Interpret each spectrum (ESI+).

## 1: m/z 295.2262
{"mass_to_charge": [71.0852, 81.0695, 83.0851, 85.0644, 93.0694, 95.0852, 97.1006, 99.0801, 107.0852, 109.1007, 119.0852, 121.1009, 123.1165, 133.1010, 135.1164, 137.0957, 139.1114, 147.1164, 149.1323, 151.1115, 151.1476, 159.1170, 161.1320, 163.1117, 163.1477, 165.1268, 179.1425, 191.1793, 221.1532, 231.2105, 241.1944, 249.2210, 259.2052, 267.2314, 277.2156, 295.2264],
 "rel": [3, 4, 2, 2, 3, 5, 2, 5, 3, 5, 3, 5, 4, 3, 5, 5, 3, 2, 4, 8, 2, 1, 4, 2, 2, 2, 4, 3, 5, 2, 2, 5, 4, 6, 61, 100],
 "assignment": ["C5H11+", "C6H9+", "", "", "C7H9+", "C7H11+", "", "C6H11O+", "C8H11+", "C8H13+", "C9H11+", "C9H13+", "C9H15+", "C10H13+", "C10H15+", "C9H13O+", "C9H15O+", "", "C11H17+", "C10H15O+", "", "", "C12H17+", "", "", "", "C12H19O+", "C14H23+", "C14H21O2+ (C4H10O lost)", "", "", "C17H29O+ (CH2O2 lost)", "C18H27O+ (2 H2O lost)", "C17H31O2+ (CO lost)", "C18H29O2+ (H2O lost)", "C18H31O3+ precursor"]}
Interpretation: Likely formula C18H30O3 ([M+H]+, ion C18H31O3+). Retention 538 s.

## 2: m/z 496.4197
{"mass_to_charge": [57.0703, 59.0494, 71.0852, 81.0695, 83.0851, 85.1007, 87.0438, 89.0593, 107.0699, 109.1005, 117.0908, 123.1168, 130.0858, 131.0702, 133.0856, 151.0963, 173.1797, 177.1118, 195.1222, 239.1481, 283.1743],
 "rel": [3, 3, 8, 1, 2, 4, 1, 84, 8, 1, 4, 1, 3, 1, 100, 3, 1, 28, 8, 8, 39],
 "assignment": ["", "", "C5H11+", "", "", "", "", "", "C4H11O3+", "", "C6H13O2+", "", "", "", "", "", "", "", "C8H19O5+", "C10H23O6+", "C12H27O7+"]}
Interpretation: Likely formula C26H54O7 ([M+NH4]+, ion C26H58NO7+). Retention 637 s.
Possible structures for C26H54O7 [M+NH4]+ (probability): 0.30 3,6,9,12,15,18-Hexaoxadotriacontan-1-ol, CCCCCCCCCCCCCCOCCOCCOCCOCCOCCOCCO; 0.07 CCCCCCCCCCCCC(C)OCCOCCOCCOCCOCCOCCO (in silico); 0.63 something else

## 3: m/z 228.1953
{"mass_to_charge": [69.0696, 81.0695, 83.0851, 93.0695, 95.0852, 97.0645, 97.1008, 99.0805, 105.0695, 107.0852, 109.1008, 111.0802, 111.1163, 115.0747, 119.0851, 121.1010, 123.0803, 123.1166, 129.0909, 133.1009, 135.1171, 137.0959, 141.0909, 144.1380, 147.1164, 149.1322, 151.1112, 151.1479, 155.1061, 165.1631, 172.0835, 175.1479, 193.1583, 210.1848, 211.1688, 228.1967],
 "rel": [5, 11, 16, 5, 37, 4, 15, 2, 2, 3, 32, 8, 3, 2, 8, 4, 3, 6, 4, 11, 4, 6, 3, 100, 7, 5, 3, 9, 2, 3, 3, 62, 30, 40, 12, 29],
 "assignment": ["C5H9+", "C6H9+", "C6H11+", "C7H9+", "C7H11+", "C6H9O+", "C7H13+", "", "", "", "C8H13+", "C7H11O+", "", "", "C9H11+", "", "", "C9H15+", "C7H13O2+ (C6H13N lost)", "C10H13+ (C3H13NO2 lost)", "C10H15+ (C3H11NO2 lost)", "", "", "C8H18NO+ (C5H8O lost)", "C11H15+ (C2H11NO2 lost)", "C11H17+ (C2H9NO2 lost)", "", "C11H19+ (C2H7NO2 lost)", "", "", "", "C13H19+ (2 H2O + NH3 lost)", "C13H21O+ (H2O + NH3 lost)", "C13H24NO+ (H2O lost)", "C13H23O2+ (NH3 lost)", "C13H26NO2+ precursor"]}
Interpretation: The ion is C13H26NO2+. Retention 557 s.

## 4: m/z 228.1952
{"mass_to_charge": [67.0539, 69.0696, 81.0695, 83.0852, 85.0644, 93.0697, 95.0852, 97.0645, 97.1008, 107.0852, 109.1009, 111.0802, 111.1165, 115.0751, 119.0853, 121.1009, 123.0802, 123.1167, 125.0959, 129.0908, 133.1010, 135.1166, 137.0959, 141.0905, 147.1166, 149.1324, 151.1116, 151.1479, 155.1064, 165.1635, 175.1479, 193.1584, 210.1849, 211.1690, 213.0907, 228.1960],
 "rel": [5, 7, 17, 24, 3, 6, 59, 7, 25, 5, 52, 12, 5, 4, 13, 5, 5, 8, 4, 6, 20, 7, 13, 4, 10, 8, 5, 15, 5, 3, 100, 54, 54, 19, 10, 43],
 "assignment": ["C5H7+", "C5H9+", "C6H9+", "C6H11+", "", "C7H9+", "C7H11+", "C6H9O+", "C7H13+", "C8H11+", "C8H13+", "C7H11O+", "C8H15+", "", "C9H11+", "C9H13+", "C8H11O+", "C9H15+", "", "C7H13O2+ (C6H13N lost)", "C10H13+ (C3H13NO2 lost)", "C10H15+ (C3H11NO2 lost)", "", "", "C11H15+ (C2H11NO2 lost)", "C11H17+ (C2H9NO2 lost)", "C10H15O+ (C3H11NO lost)", "C11H19+ (C2H7NO2 lost)", "C9H15O2+ (C4H11N lost)", "", "C13H19+ (2 H2O + NH3 lost)", "C13H21O+ (H2O + NH3 lost)", "C13H24NO+ (H2O lost)", "C13H23O2+ (NH3 lost)", "", "C13H26NO2+ precursor"]}
Interpretation: The ion is C13H26NO2+. Retention 536 s.

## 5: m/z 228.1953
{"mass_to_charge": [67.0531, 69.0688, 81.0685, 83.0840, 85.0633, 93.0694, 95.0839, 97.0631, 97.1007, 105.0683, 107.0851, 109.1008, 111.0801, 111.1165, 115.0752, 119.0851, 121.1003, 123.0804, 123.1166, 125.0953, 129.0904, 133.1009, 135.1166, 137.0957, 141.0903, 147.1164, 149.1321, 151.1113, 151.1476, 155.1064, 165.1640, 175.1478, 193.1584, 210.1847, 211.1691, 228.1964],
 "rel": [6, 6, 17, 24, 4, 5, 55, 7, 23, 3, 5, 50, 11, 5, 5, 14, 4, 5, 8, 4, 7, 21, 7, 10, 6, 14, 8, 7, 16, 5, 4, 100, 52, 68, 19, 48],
 "assignment": ["C5H7+", "C5H9+", "", "", "", "C7H9+", "", "", "C7H13+", "", "C8H11+", "C8H13+", "C7H11O+", "C8H15+", "C6H11O2+", "C9H11+", "C9H13+", "C8H11O+", "C9H15+", "C8H13O+", "C7H13O2+ (C6H13N lost)", "C10H13+ (C3H13NO2 lost)", "C10H15+ (C3H11NO2 lost)", "", "C8H13O2+ (C5H13N lost)", "C11H15+ (C2H11NO2 lost)", "C11H17+ (C2H9NO2 lost)", "C10H15O+ (C3H11NO lost)", "C11H19+ (C2H7NO2 lost)", "C9H15O2+ (C4H11N lost)", "C12H21+ (CH5NO2 lost)", "C13H19+ (2 H2O + NH3 lost)", "C13H21O+ (H2O + NH3 lost)", "C13H24NO+ (H2O lost)", "C13H23O2+ (NH3 lost)", "C13H26NO2+ precursor"]}
Interpretation: The ion is C13H26NO2+. Class: Fatty Acyls. Retention 566 s.

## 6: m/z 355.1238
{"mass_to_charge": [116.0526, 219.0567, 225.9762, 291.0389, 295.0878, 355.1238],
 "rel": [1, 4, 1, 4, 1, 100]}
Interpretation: No confident match or formula. Retention 537 s.

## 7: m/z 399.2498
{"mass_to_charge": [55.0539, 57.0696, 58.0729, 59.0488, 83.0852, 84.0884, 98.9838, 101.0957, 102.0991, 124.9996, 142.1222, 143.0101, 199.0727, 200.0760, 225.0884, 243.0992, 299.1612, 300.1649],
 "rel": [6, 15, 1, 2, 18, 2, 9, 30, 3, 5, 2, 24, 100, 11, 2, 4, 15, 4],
 "assignment": ["", "C4H9+", "", "C3H7O+", "C6H11+", "", "H4O4P+", "C6H13O+", "", "C2H6O4P+", "", "C2H8O5P+", "C6H16O5P+", "", "C8H18O5P+", "C8H20O6P+", "C12H28O6P+", ""]}
Interpretation: [M+H]+, C18H39O7P, CCCCOCCOP(=O)(OCCOCCCC)OCCOCCCC, Tri(butoxyethyl)phosphate [level 2]. Retention 573 s.

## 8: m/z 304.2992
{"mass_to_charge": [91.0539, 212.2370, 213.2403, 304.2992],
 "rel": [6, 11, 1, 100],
 "assignment": ["C7H7+", "C14H30N+ (C7H8 lost)", "", "C21H38N+ precursor"]}
Interpretation: [M]+ of C21H38N: Benzododecinium, CCCCCCCCCCCC[N+](C)(C)Cc1ccccc1, or an isomer much like it. Retention 539 s.
Possible structures for C21H38N [M]+ (probability): 0.97 Benzododecinium, CCCCCCCCCCCC[N+](C)(C)Cc1ccccc1; 0.03 something else

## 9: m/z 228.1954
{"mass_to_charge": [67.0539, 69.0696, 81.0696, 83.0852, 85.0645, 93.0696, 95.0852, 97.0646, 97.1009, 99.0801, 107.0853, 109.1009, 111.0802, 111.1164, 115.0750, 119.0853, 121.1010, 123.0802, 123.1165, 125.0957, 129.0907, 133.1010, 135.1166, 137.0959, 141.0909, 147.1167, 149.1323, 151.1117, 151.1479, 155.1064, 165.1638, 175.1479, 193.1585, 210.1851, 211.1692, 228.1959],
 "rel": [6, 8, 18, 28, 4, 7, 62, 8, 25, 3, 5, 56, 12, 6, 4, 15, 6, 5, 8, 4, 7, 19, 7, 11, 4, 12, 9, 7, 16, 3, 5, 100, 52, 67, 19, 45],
 "assignment": ["C5H7+", "C5H9+", "C6H9+", "C6H11+", "", "C7H9+", "C7H11+", "C6H9O+", "C7H13+", "", "C8H11+", "C8H13+", "C7H11O+", "C8H15+", "", "C9H11+", "C9H13+", "C8H11O+", "C9H15+", "C8H13O+", "C7H13O2+ (C6H13N lost)", "C10H13+ (C3H13NO2 lost)", "C10H15+ (C3H11NO2 lost)", "", "C8H13O2+ (C5H13N lost)", "C11H15+ (C2H11NO2 lost)", "C11H17+ (C2H9NO2 lost)", "C10H15O+ (C3H11NO lost)", "C11H19+ (C2H7NO2 lost)", "", "C12H21+ (CH5NO2 lost)", "C13H19+ (2 H2O + NH3 lost)", "C13H21O+ (H2O + NH3 lost)", "C13H24NO+ (H2O lost)", "C13H23O2+ (NH3 lost)", "C13H26NO2+ precursor"]}
Interpretation: The ion is C13H26NO2+. Class: Fatty Acyls. Retention 535 s.

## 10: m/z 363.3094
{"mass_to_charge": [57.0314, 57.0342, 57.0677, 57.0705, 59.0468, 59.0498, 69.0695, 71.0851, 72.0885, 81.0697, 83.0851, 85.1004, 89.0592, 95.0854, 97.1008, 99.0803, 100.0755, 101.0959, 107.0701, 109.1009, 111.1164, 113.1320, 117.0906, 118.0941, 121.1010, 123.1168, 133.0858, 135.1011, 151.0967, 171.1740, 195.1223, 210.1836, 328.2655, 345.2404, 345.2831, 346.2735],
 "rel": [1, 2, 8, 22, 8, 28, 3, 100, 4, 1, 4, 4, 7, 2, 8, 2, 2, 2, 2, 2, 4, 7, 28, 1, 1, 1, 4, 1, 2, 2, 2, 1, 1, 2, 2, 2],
 "assignment": ["", "", "", "C4H9+", "", "C3H7O+", "", "C5H11+", "", "", "C6H11+", "C6H13+", "", "", "C7H13+", "", "", "", "", "", "C8H15+", "C8H17+", "C6H13O2+", "", "", "", "", "", "", "", "", "", "", "", "", ""]}
Interpretation: Likely formula C20H42O5 ([M+H]+, ion C20H43O5+). Retention 608 s.
Possible structures for C20H42O5 [M+H]+ (probability): 0.24 CCCCC(CC)COCC(C)OCC(C)OCC(C)OCC(C)O; 0.18 CCCCCCCCOCC(C)OCC(C)OCC(C)OCC(C)O; 0.06 CCCCC(CC)COC(C)COC(C)COC(C)COC(C)CO; 0.06 3,6,9,12-Tetraoxatetracosan-1-ol, CCCCCCCCCCCCOCCOCCOCCOCCO; 0.05 2-[2-[2-(2-octoxypropoxy)propoxy]propoxy]propan-1-ol, CCCCCCCCOC(C)COC(C)COC(C)COC(C)CO; 0.41 something else

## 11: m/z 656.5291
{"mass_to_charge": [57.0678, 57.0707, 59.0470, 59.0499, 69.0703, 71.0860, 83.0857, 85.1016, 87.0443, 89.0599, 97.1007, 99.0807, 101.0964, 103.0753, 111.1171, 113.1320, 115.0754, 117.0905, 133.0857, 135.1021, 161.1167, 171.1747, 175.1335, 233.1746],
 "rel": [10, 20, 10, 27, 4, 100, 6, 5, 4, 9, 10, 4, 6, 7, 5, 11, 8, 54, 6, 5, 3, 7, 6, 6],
 "assignment": ["", "C4H9+", "", "C3H7O+", "C5H9+", "C5H11+", "C6H11+", "C6H13+", "C4H7O2+", "", "C7H13+", "", "C6H13O+", "C5H11O2+", "C8H15+", "C8H17+", "C6H11O2+", "C6H13O2+", "", "C6H15O3+", "", "C11H23O+", "", "C12H25O4+"]}
Interpretation: Likely formula C34H70O10 ([M+NH4]+, ion C34H74NO10+). Retention 654 s.

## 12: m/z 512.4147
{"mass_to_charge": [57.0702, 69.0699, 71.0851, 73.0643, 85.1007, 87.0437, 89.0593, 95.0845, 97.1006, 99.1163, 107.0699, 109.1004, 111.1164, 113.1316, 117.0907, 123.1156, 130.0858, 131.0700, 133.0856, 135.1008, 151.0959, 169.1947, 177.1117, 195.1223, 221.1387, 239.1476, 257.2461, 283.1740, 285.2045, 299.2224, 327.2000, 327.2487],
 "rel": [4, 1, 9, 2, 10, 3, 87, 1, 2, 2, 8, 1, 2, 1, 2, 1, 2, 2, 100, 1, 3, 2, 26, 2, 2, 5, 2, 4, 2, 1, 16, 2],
 "assignment": ["C4H9+", "C5H9+", "C5H11+", "C4H9O+", "C6H13+", "C4H7O2+", "C4H9O2+", "", "C7H13+", "C7H15+", "C4H11O3+", "", "C8H15+", "C8H17+", "C6H13O2+", "", "", "C6H11O3+", "C6H13O3+", "C6H15O3+", "C6H15O4+", "C12H25+", "C8H17O4+", "C8H19O5+", "C10H21O5+", "C10H23O6+", "C16H33O2+", "C12H27O7+", "", "", "C14H31O8+", ""]}
Interpretation: Level 3: related to the [M+NH4]+ ion of Polidocanol, CCCCCCCCCCCCOCCOCCOCCOCCOCCOCCOCCOCCOCCO, with -C4H8O2 (-88.0524 Da). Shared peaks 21, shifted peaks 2. Ion C26H58NO8+, neutral C26H54O8. The link is tentative. Retention 603 s.

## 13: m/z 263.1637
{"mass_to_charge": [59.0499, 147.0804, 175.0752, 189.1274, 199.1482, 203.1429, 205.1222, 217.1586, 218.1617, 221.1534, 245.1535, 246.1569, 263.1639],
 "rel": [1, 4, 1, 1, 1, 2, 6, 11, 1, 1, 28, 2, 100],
 "assignment": ["", "C10H11O+", "", "", "", "C14H19O+ (C2H4O2 lost)", "C13H17O2+ (C3H6O lost)", "C15H21O+ (CH2O2 lost)", "", "", "C16H21O2+ (H2O lost)", "", "C16H23O3+ precursor"]}
Interpretation: Likely formula C16H22O3 ([M+H]+, ion C16H23O3+). Retention 541 s.

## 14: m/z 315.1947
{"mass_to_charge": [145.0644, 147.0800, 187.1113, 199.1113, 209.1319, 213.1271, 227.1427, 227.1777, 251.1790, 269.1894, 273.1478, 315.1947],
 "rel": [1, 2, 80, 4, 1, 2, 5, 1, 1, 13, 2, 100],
 "assignment": ["C10H9O+", "C10H11O+", "C13H15O+", "C14H15O+", "C16H17+", "C15H17O+", "C16H19O+ (C4H8O2 lost)", "", "C19H23+ (CH2O2 + H2O lost)", "C19H25O+ (CH2O2 lost)", "C17H21O3+ (C3H6 lost)", "C20H27O3+ precursor"]}
Interpretation: 1,4a-dimethyl-9-oxo-7-propan-2-yl-3,4,10,10a-tetrahydro-2H-phenanthrene-1-carboxylic acid, C20H26O3, [M+H]+, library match (level 2). SMILES CC(C)c1ccc2c(c1)C(=O)CC1C(C)(C(=O)O)CCCC21C. Retention 549 s.

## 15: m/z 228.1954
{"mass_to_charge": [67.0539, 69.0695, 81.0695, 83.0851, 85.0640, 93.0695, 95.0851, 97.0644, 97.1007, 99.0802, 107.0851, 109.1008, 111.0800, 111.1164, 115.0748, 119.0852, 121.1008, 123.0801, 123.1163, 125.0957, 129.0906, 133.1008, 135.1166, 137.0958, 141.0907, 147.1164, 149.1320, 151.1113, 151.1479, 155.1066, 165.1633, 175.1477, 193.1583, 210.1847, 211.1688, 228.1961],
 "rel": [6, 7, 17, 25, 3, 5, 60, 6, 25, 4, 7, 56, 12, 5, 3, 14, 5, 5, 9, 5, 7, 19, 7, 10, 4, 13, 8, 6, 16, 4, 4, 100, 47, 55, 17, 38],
 "assignment": ["C5H7+", "C5H9+", "C6H9+", "C6H11+", "", "C7H9+", "C7H11+", "C6H9O+", "C7H13+", "", "C8H11+", "C8H13+", "C7H11O+", "C8H15+", "", "C9H11+", "C9H13+", "C8H11O+", "C9H15+", "C8H13O+", "C7H13O2+ (C6H13N lost)", "C10H13+ (C3H13NO2 lost)", "C10H15+ (C3H11NO2 lost)", "", "C8H13O2+ (C5H13N lost)", "C11H15+ (C2H11NO2 lost)", "C11H17+ (C2H9NO2 lost)", "C10H15O+ (C3H11NO lost)", "C11H19+ (C2H7NO2 lost)", "", "C12H21+ (CH5NO2 lost)", "C13H19+ (2 H2O + NH3 lost)", "C13H21O+ (H2O + NH3 lost)", "C13H24NO+ (H2O lost)", "C13H23O2+ (NH3 lost)", "C13H26NO2+ precursor"]}
Interpretation: The ion is C13H26NO2+. Class: Fatty Acyls. Retention 648 s.

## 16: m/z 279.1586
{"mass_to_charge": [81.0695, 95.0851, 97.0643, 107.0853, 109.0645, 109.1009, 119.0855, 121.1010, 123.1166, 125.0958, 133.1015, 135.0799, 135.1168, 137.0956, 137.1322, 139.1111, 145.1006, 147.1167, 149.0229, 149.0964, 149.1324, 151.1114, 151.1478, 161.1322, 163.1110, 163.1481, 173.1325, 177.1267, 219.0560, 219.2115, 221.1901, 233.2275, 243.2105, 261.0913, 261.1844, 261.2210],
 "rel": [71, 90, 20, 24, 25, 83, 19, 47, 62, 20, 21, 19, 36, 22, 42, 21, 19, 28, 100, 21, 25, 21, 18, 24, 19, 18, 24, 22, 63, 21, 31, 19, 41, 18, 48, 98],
 "assignment": ["C6H9+", "C7H11+", "C6H9O+", "C8H11+", "C7H9O+", "C8H13+", "C9H11+", "C9H13+", "C9H15+", "C8H13O+", "C10H13+", "C9H11O+", "C10H15+", "C9H13O+", "C10H17+", "C9H15O+", "C11H13+", "C11H15+", "C8H5O3+", "C10H13O+", "C11H17+", "C10H15O+", "C11H19+", "C12H17+", "C11H15O+", "C12H19+", "C13H17+", "C12H17O+", "", "", "", "", "", "", "", ""]}
Interpretation: Likely formula C16H22O4 ([M+H]+, ion C16H23O4+). Retention 586 s.

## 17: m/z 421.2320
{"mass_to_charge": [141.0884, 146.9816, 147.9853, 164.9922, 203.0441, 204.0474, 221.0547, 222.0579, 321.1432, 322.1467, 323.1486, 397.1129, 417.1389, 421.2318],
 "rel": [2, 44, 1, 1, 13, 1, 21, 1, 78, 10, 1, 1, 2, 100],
 "assignment": ["", "C2H5NaO4P+", "", "", "C6H13NaO4P+", "", "C6H15NaO5P+", "", "C12H27NaO6P+", "", "", "", "", "C18H39NaO7P+ precursor"]}
Interpretation: Likely formula C18H39O7P ([M+Na]+, ion C18H39NaO7P+). Retention 574 s.
Possible structures for C18H39O7P [M+Na]+ (probability): 0.17 Tri(butoxyethyl)phosphate, CCCCOCCOP(=O)(OCCOCCCC)OCCOCCCC; 0.83 something else

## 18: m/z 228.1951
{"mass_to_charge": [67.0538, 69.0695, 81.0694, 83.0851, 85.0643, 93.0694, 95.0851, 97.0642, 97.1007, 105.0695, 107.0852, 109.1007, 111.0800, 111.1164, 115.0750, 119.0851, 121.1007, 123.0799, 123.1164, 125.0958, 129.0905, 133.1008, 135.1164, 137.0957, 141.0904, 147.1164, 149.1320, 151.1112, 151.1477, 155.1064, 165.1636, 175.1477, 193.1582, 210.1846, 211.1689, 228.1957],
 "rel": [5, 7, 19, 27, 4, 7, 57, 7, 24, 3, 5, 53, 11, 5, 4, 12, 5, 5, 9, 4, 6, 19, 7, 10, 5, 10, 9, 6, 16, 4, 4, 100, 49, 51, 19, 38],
 "assignment": ["C5H7+", "C5H9+", "C6H9+", "C6H11+", "", "C7H9+", "C7H11+", "C6H9O+", "C7H13+", "", "C8H11+", "C8H13+", "C7H11O+", "C8H15+", "C6H11O2+", "C9H11+", "C9H13+", "C8H11O+", "C9H15+", "", "C7H13O2+ (C6H13N lost)", "C10H13+ (C3H13NO2 lost)", "C10H15+ (C3H11NO2 lost)", "", "C8H13O2+ (C5H13N lost)", "C11H15+ (C2H11NO2 lost)", "C11H17+ (C2H9NO2 lost)", "C10H15O+ (C3H11NO lost)", "C11H19+ (C2H7NO2 lost)", "C9H15O2+ (C4H11N lost)", "", "C13H19+ (2 H2O + NH3 lost)", "C13H21O+ (H2O + NH3 lost)", "C13H24NO+ (H2O lost)", "C13H23O2+ (NH3 lost)", "C13H26NO2+ precursor"]}
Interpretation: The ion is C13H26NO2+. Retention 643 s.

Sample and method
Source given for the study: environmental samples
Instrument: LTQ Orbitrap Elite
Material: sea spray aerosol on filter
Data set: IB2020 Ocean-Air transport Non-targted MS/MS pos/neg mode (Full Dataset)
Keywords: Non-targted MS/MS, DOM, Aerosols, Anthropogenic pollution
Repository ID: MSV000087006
